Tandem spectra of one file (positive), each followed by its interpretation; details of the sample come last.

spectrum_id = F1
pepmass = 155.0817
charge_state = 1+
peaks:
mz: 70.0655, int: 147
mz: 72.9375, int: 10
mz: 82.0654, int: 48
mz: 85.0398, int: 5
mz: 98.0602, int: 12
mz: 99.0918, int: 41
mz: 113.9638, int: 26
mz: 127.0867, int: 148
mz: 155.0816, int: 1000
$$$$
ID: The ion is C7H11N2O2+. Likely class: Carboxylic acids and derivatives. May be an in-source fragment. tR 1.7 min.
Peak assignments: 155.0816 = C7H11N2O2+ (precursor); 127.0867 = C6H11N2O+; 99.0918 = C5H11N2+; 98.0602 = C5H8NO+; 82.0654 = C5H8N+; 70.0655 = C4H8N+

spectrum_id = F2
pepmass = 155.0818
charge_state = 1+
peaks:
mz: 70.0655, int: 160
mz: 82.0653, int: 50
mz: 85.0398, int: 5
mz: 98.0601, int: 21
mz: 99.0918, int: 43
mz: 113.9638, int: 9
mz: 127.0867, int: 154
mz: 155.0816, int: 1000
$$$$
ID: The ion is C7H11N2O2+. Likely class: Carboxylic acids and derivatives. May be an in-source fragment. tR 1.2 min.
Peak assignments: 155.0816 = C7H11N2O2+ (precursor); 127.0867 = C6H11N2O+; 99.0918 = C5H11N2+; 98.0601 = C5H8NO+; 82.0653 = C5H8N+; 70.0655 = C4H8N+

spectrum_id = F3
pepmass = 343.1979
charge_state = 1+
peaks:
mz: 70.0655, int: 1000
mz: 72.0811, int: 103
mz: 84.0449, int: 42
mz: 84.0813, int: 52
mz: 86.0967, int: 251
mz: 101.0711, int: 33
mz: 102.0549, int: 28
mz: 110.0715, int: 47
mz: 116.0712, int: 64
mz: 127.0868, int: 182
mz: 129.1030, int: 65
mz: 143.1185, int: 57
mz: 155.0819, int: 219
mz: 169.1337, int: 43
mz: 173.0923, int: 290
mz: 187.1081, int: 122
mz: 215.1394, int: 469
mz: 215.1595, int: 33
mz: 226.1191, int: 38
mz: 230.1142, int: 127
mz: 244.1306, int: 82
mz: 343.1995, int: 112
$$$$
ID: Ion C15H27N4O5+, likely [M+H]+ of C15H26N4O5; structure open. Likely class: Polypeptides. tR 1.6 min.
Peak assignments: 343.1995 = C15H27N4O5+ (precursor); 230.1142 = C9H16N3O4+; 215.1394 = C10H19N2O3+; 187.1081 = C8H15N2O3+; 173.0923 = C7H13N2O3+; 169.1337 = C9H17N2O+; 155.0819 = C7H11N2O2+; 143.1185 = C7H15N2O+; 129.1030 = C6H13N2O+; 127.0868 = C6H11N2O+; 116.0712 = C5H10NO2+; 110.0715 = C5H8N3+; 86.0967 = C5H12N+; 84.0813 = C5H10N+; 84.0449 = C4H6NO+; 72.0811 = C4H10N+; 70.0655 = C4H8N+

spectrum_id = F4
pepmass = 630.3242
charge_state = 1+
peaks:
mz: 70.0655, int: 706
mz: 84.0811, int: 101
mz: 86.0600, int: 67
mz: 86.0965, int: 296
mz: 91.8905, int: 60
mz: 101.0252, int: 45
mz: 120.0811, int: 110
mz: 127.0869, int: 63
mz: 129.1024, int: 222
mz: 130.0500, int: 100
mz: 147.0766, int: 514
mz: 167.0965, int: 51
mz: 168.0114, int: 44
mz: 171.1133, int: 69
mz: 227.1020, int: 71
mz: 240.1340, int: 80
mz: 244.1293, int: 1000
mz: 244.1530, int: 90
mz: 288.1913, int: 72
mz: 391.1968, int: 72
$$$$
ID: Ion C30H44N7O8+, likely [M+H]+ of C30H43N7O8; structure open. Likely class: Polypeptides. tR 1.3 min.
Peak assignments: 288.1913 = C13H26N3O4+; 244.1293 = C10H18N3O4+; 240.1340 = C11H18N3O3+; 171.1133 = C8H15N2O2+; 147.0766 = C5H11N2O3+; 130.0500 = C5H8NO3+; 129.1024 = C6H13N2O+; 127.0869 = C6H11N2O+; 120.0811 = C8H10N+; 86.0965 = C5H12N+; 86.0600 = C4H8NO+; 84.0811 = C5H10N+; 70.0655 = C4H8N+
Ranked candidates for C30H43N7O8 [M+H]+: NCCCCC(NC(=O)C1CCC(=O)N1)C(=O)NC(Cc1ccccc1)C(=O)N1CCCC1C(=O)NC(CCC(N)=O)C(=O)O (in silico) (0.23); something else (0.77)

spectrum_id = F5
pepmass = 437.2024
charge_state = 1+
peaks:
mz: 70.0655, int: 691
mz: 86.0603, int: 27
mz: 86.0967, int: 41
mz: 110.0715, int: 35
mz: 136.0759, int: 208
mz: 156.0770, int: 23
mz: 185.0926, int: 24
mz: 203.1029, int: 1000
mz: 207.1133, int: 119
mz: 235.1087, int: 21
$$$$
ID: Ion C20H29N4O7+, likely [M+H]+ of C20H28N4O7; structure open. Likely class: Polypeptides. tR 1.7 min.
Peak assignments: 207.1133 = C11H15N2O2+; 203.1029 = C8H15N2O4+; 136.0759 = C8H10NO+; 86.0967 = C5H12N+; 70.0655 = C4H8N+
Ranked candidates for C20H28N4O7 [M+H]+: CC(NC(=O)C(N)Cc1ccc(O)cc1)C(=O)N1CCCC1C(=O)NC(CO)C(=O)O (in silico) (0.10); CC(N)C(=O)NC(Cc1ccc(O)cc1)C(=O)N1CCCC1C(=O)NC(CO)C(=O)O (in silico) (0.06); something else (0.84)

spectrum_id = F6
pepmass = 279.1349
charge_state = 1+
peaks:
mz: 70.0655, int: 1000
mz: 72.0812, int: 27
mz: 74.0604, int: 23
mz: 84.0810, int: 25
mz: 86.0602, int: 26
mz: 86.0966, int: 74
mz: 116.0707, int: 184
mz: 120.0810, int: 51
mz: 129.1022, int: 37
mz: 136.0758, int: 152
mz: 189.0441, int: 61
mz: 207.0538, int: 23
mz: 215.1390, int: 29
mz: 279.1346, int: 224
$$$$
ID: Ion C14H19N2O4+, likely [M+H]+ of C14H18N2O4; structure open. tR 1.6 min.
Peak assignments: 279.1346 = C14H19N2O4+ (precursor); 136.0758 = C8H10NO+; 120.0810 = C8H10N+; 116.0707 = C5H10NO2+; 86.0966 = C5H12N+; 70.0655 = C4H8N+
Ranked candidates for C14H18N2O4 [M+H]+: tyrosyl-proline, NC(Cc1ccc(O)cc1)C(=O)N1CCCC1C(=O)O (0.30); prolyltyrosine, O=C(O)C(Cc1ccc(O)cc1)NC(=O)C1CCCN1 (0.12); something else (0.58)

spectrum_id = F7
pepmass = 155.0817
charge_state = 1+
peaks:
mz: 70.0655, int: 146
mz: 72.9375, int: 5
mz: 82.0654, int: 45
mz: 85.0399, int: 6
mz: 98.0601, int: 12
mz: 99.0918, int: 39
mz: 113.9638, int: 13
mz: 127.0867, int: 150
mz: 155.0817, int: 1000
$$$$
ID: The ion is C7H11N2O2+. Likely class: Carboxylic acids and derivatives. tR 1.3 min.
Peak assignments: 155.0817 = C7H11N2O2+ (precursor); 127.0867 = C6H11N2O+; 99.0918 = C5H11N2+; 98.0601 = C5H8NO+; 82.0654 = C5H8N+; 70.0655 = C4H8N+

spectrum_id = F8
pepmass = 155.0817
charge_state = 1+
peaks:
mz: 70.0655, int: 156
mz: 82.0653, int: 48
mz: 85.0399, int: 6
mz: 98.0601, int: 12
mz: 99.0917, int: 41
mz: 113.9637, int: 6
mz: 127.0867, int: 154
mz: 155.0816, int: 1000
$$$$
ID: The ion is C7H11N2O2+. May be an in-source fragment. tR 1.6 min.
Peak assignments: 155.0816 = C7H11N2O2+ (precursor); 127.0867 = C6H11N2O+; 99.0917 = C5H11N2+; 98.0601 = C5H8NO+; 82.0653 = C5H8N+; 70.0655 = C4H8N+

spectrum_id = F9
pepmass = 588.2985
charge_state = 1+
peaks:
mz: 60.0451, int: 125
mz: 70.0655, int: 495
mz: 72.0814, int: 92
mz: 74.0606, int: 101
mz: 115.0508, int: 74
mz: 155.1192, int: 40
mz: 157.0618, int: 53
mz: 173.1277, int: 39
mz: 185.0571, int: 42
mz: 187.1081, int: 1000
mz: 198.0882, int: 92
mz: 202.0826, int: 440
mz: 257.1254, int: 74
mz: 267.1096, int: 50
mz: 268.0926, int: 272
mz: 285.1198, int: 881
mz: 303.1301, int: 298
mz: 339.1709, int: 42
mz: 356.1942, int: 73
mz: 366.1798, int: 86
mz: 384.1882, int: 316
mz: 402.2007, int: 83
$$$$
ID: Ion C24H42N7O10+, likely [M+H]+ of C24H41N7O10; structure open. Likely class: Carboxylic acids and derivatives. tR 1.7 min.
Peak assignments: 356.1942 = C15H26N5O5+; 285.1198 = C11H17N4O5+; 268.0926 = C11H14N3O5+; 267.1096 = C11H15N4O4+; 257.1254 = C10H17N4O4+; 202.0826 = C7H12N3O4+; 198.0882 = C8H12N3O3+; 187.1081 = C8H15N2O3+; 185.0571 = C8H5N6+; 157.0618 = C6H9N2O3+; 115.0508 = C4H7N2O2+; 74.0606 = C3H8NO+; 72.0814 = C4H10N+; 70.0655 = C4H8N+; 60.0451 = C2H6NO+

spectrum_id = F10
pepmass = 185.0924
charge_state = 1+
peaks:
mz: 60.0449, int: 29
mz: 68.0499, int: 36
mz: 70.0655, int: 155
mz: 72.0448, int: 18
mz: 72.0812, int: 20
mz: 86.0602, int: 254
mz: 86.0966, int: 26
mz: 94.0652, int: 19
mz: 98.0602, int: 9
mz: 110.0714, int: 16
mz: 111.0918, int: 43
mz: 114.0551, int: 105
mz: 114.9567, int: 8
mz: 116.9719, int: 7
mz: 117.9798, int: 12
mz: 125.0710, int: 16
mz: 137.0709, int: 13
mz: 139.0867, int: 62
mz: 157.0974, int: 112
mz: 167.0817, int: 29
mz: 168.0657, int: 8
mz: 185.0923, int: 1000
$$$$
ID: The ion is C8H13N2O3+. tR 1.3 min.
Peak assignments: 185.0923 = C8H13N2O3+ (precursor); 167.0817 = C8H11N2O2+; 157.0974 = C7H13N2O2+; 139.0867 = C7H11N2O+; 137.0709 = C7H9N2O+; 125.0710 = C6H9N2O+; 114.0551 = C5H8NO2+; 111.0918 = C6H11N2+; 94.0652 = C6H8N+; 86.0966 = C5H12N+; 86.0602 = C4H8NO+; 72.0812 = C4H10N+; 72.0448 = C3H6NO+; 70.0655 = C4H8N+; 68.0499 = C4H6N+; 60.0449 = C2H6NO+

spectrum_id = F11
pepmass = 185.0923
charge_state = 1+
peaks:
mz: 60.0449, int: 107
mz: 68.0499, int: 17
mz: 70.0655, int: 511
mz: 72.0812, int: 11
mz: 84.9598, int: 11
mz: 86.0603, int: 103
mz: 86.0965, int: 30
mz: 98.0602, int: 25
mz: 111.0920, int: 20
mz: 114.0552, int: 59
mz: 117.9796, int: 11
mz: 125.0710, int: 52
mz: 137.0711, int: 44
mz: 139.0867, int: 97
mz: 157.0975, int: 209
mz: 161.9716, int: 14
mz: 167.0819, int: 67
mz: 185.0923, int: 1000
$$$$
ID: The ion is C8H13N2O3+. Likely class: Carboxylic acids and derivatives. tR 1.6 min.
Peak assignments: 185.0923 = C8H13N2O3+ (precursor); 167.0819 = C8H11N2O2+; 157.0975 = C7H13N2O2+; 139.0867 = C7H11N2O+; 137.0711 = C7H9N2O+; 125.0710 = C6H9N2O+; 114.0552 = C5H8NO2+; 98.0602 = C5H8NO+; 86.0965 = C5H12N+; 86.0603 = C4H8NO+; 70.0655 = C4H8N+; 60.0449 = C2H6NO+
Ranked candidates for C8H12N2O3 [M+H]+: S,R,R-cyclo(Ala, OHPro), CC1N=C(O)C2CC(O)CN2C1=O (0.23); O=C1NC(CO)C(=O)N2CCCC12 (0.04); something else (0.73)

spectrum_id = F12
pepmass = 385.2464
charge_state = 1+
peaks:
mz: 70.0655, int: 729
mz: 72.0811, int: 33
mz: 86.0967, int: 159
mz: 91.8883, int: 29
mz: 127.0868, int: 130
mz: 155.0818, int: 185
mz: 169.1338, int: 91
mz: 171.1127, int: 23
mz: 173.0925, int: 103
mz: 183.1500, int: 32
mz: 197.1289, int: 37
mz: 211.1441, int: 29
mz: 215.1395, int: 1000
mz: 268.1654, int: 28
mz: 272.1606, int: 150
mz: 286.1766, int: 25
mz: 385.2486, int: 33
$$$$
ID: Ion C18H33N4O5+, likely [M+H]+ of C18H32N4O5; structure open. tR 1.4 min.
Peak assignments: 385.2486 = C18H33N4O5+ (precursor); 272.1606 = C12H22N3O4+; 215.1395 = C10H19N2O3+; 173.0925 = C7H13N2O3+; 169.1338 = C9H17N2O+; 155.0818 = C7H11N2O2+; 127.0868 = C6H11N2O+; 86.0967 = C5H12N+; 70.0655 = C4H8N+
Ranked candidates for C18H32N4O5 [M+H]+: CC(C)CC(N)C(=O)NCC(=O)N1CCCC1C(=O)NC(C(=O)O)C(C)C (in silico) (0.11); CCC(C)C(N)C(=O)NCC(=O)N1CCCC1C(=O)NC(C(=O)O)C(C)C (in silico) (0.09); something else (0.80)

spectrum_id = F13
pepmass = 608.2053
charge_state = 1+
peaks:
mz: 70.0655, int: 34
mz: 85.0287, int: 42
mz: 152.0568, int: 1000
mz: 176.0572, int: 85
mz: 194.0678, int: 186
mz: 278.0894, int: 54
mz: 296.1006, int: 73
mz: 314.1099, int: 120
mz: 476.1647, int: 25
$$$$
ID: The ion is C22H34N5O15+. tR 1.5 min.
Peak assignments: 314.1099 = C11H16N5O6+; 278.0894 = C11H12N5O4+; 194.0678 = C7H8N5O2+; 176.0572 = C7H6N5O+; 152.0568 = C5H6N5O+; 85.0287 = C4H5O2+

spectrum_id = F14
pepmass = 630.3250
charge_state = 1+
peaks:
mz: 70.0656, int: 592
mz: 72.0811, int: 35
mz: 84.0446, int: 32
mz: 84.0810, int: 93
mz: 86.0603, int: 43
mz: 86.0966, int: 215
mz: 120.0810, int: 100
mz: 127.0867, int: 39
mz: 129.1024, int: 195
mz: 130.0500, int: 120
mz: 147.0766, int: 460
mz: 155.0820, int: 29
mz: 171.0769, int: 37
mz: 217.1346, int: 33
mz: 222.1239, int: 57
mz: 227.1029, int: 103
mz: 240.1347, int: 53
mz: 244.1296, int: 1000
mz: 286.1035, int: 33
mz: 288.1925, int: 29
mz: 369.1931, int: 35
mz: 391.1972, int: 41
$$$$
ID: Ion C30H44N7O8+, likely [M+H]+ of C30H43N7O8; structure open. Likely class: Polypeptides. tR 1.2 min.
Peak assignments: 391.1972 = C19H27N4O5+; 244.1296 = C10H18N3O4+; 240.1347 = C11H18N3O3+; 227.1029 = C10H15N2O4+; 222.1239 = C11H16N3O2+; 147.0766 = C5H11N2O3+; 130.0500 = C5H8NO3+; 129.1024 = C6H13N2O+; 120.0810 = C8H10N+; 86.0966 = C5H12N+; 86.0603 = C4H8NO+; 84.0810 = C5H10N+; 70.0656 = C4H8N+
Ranked candidates for C30H43N7O8 [M+H]+: NCCCCC(NC(=O)C1CCC(=O)N1)C(=O)NC(Cc1ccccc1)C(=O)N1CCCC1C(=O)NC(CCC(N)=O)C(=O)O (in silico) (0.23); something else (0.77)

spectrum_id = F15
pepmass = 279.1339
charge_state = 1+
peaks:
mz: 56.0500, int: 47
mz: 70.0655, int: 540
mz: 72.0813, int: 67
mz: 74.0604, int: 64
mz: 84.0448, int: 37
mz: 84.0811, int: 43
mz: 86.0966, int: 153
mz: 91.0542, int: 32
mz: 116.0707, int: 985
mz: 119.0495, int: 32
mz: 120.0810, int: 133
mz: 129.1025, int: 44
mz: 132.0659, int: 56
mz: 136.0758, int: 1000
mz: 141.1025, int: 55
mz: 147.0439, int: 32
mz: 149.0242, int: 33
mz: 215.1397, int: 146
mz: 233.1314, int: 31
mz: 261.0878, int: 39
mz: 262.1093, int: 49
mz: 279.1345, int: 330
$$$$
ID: C14H18N2O4, [M+H]+: tyrosyl-proline or an isomer (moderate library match). NC(Cc1ccc(O)cc1)C(=O)N1CCCC1C(=O)O. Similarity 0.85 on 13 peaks. tR 1.7 min.
Peak assignments: 279.1345 = C14H19N2O4+ (precursor); 149.0242 = C8H5O3+; 147.0439 = C9H7O2+; 136.0758 = C8H10NO+; 120.0810 = C8H10N+; 119.0495 = C8H7O+; 116.0707 = C5H10NO2+; 91.0542 = C7H7+; 86.0966 = C5H12N+; 84.0811 = C5H10N+; 84.0448 = C4H6NO+; 72.0813 = C4H10N+; 70.0655 = C4H8N+

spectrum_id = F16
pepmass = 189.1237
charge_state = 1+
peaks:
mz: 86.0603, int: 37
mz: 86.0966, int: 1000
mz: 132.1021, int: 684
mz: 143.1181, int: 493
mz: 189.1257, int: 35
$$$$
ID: Ion C8H17N2O3+, likely [M+H]+ of C8H16N2O3; structure open. Likely class: Carboxylic acids and derivatives. tR 1.6 min.
Peak assignments: 189.1257 = C8H17N2O3+ (precursor); 143.1181 = C7H15N2O+; 132.1021 = C6H14NO2+; 86.0966 = C5H12N+
Ranked candidates for C8H16N2O3 [M+H]+: Gly-Ile, CCC(C)C(NC(=O)CN)C(=O)O (0.16); Gly-Leu, CC(C)CC(NC(=O)CN)C(=O)O (0.12); something else (0.72)

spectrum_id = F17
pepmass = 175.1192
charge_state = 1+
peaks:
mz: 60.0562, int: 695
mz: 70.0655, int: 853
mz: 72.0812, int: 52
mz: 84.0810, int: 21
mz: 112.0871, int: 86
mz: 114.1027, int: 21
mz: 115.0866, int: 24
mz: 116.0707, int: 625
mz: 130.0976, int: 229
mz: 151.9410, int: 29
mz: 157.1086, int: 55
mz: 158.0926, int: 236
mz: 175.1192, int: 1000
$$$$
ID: C6H14N4O2, seen as [M+H]+. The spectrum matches Arginine, C(=O)(O)C(N)CCCNC(=N)N (MSI level 2). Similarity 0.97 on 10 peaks. tR 1.0 min.
Peak assignments: 175.1192 = C6H15N4O2+ (precursor); 158.0926 = C6H12N3O2+; 157.1086 = C6H13N4O+; 130.0976 = C5H12N3O+; 116.0707 = C5H10NO2+ (piece *CCCC(N)C(=O)O); 115.0866 = C5H11N2O+; 114.1027 = C5H12N3+; 112.0871 = C5H10N3+; 72.0812 = C4H10N+; 70.0655 = C4H8N+

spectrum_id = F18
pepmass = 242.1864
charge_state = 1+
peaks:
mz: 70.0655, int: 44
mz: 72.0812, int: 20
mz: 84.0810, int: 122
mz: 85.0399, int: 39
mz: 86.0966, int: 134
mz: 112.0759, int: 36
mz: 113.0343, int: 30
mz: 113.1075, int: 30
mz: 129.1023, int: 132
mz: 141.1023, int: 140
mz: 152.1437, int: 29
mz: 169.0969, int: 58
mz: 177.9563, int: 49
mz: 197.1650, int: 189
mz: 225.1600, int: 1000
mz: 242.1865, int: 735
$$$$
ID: Ion C12H24N3O2+, likely [M+H]+ of C12H23N3O2; structure open. tR 1.6 min.
Peak assignments: 242.1865 = C12H24N3O2+ (precursor); 225.1600 = C12H21N2O2+; 197.1650 = C11H21N2O+; 169.0969 = C8H13N2O2+; 141.1023 = C7H13N2O+; 129.1023 = C6H13N2O+; 86.0966 = C5H12N+; 84.0810 = C5H10N+; 70.0655 = C4H8N+
Ranked candidates for C12H23N3O2 [M+H]+: 3-(4-aminobutyl)-6-(2-methylpropyl)piperazine-2,5-dione, CC(C)CC1NC(=O)C(CCCCN)NC1=O (0.40); 3-(4-aminobutyl)-6-[(2S)-butan-2-yl]piperazine-2,5-dione, CCC(C)C1NC(=O)C(CCCCN)NC1=O (in silico) (0.10); something else (0.50)

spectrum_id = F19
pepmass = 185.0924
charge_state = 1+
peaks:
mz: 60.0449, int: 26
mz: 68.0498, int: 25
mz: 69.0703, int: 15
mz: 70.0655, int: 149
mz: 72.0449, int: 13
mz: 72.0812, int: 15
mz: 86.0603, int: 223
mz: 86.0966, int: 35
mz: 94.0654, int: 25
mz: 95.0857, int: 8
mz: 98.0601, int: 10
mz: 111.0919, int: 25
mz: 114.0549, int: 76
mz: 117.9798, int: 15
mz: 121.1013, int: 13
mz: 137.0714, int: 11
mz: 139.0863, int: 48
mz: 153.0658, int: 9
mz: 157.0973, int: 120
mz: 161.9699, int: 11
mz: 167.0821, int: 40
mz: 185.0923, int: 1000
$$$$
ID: The ion is C8H13N2O3+. tR 1.4 min.
Peak assignments: 185.0923 = C8H13N2O3+ (precursor); 167.0821 = C8H11N2O2+; 157.0973 = C7H13N2O2+; 139.0863 = C7H11N2O+; 137.0714 = C7H9N2O+; 114.0549 = C5H8NO2+; 111.0919 = C6H11N2+; 98.0601 = C5H8NO+; 94.0654 = C6H8N+; 86.0966 = C5H12N+; 86.0603 = C4H8NO+; 72.0812 = C4H10N+; 72.0449 = C3H6NO+; 70.0655 = C4H8N+; 69.0703 = C5H9+; 68.0498 = C4H6N+; 60.0449 = C2H6NO+

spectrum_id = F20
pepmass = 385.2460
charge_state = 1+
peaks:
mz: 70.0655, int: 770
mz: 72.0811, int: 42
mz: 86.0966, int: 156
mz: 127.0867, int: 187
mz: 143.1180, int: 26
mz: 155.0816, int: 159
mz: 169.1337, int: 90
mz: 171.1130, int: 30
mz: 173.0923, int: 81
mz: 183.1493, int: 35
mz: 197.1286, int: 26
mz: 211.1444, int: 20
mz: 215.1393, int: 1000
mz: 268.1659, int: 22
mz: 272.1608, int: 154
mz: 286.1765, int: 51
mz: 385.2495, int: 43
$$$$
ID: Ion C18H33N4O5+, likely [M+H]+ of C18H32N4O5; structure open. Likely class: Polypeptides. tR 1.2 min.
Peak assignments: 385.2495 = C18H33N4O5+ (precursor); 286.1765 = C13H24N3O4+; 272.1608 = C12H22N3O4+; 215.1393 = C10H19N2O3+; 173.0923 = C7H13N2O3+; 169.1337 = C9H17N2O+; 155.0816 = C7H11N2O2+; 127.0867 = C6H11N2O+; 86.0966 = C5H12N+; 72.0811 = C4H10N+; 70.0655 = C4H8N+
Ranked candidates for C18H32N4O5 [M+H]+: CC(C)CC(N)C(=O)NCC(=O)N1CCCC1C(=O)NC(C(=O)O)C(C)C (in silico) (0.11); CCC(C)C(N)C(=O)NCC(=O)N1CCCC1C(=O)NC(C(=O)O)C(C)C (in silico) (0.09); something else (0.80)

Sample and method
Source given for the study: 818|Bacteroides thetaiotaomicron
Instrument: Q Exactive
Study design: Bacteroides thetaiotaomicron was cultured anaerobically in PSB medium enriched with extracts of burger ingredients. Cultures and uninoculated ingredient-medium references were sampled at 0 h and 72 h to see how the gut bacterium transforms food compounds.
Medium: PSB
Time: 0 h
Method: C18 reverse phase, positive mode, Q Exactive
Treatment: Buns extract
Extract: C18 SPE, methanol-water (1:1)
Data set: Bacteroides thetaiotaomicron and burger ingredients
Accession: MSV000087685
